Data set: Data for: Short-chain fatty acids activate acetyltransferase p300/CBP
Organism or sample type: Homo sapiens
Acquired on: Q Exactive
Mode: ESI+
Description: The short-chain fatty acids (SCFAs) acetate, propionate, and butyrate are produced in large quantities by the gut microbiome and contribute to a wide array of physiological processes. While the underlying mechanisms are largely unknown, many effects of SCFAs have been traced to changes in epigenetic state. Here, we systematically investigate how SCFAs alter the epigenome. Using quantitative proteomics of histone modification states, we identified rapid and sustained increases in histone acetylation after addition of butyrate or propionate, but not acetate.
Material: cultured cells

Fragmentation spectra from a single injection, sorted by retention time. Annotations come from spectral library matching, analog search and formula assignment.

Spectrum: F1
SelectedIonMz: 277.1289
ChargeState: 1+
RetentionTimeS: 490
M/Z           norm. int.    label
105.0191      2             C3H5O4+
115.0396      3             C5H7O3+
129.0189      4             C5H5O4+
133.0501      8
145.0765      3
157.0501      100
158.0534      7
185.0452      2
Result: Level 2: Triethyl citrate | C12H20O7 | [M+H]+ | CCOC(=O)CC(O)(CC(=O)OCC)C(=O)OCC No standard was run, so an isomer is possible. Belongs to Organic acids and derivatives / Carboxylic acids and derivatives.

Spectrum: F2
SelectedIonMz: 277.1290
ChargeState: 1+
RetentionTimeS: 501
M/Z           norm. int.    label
105.0191      3             C3H5O4+
115.0396      4             C5H7O3+
129.0189      6             C5H5O4+
133.0501      12
139.0030      3
157.0138      2
157.0501      100
158.0533      7
219.0576      2
Result: Neutral formula C12H20O7 ([M+H]+); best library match Triethyl citrate, SMILES O(CC)C(=O)C(O)(CC(=O)OCC)CC(=O)OCC.

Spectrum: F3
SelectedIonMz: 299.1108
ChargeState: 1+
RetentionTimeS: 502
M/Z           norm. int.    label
211.0583      10            C8H12NaO5+
212.0622      1
225.0741      5             C9H14NaO5+
270.1033      5
271.0798      7             C10H16NaO7+
271.1111      5
272.0825      1
272.1187      3
297.1141      4
299.1109      100           precursor
Result: Triethyl citrate, CCOC(=O)CC(O)(CC(=O)OCC)C(=O)OCC; C12H20O7, [M+Na]+. No standard was run. (p = 0.95).
Possible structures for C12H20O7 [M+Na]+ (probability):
Triethyl citrate, CCOC(=O)CC(O)(CC(=O)OCC)C(=O)OCC (95%)
none of these (5%)
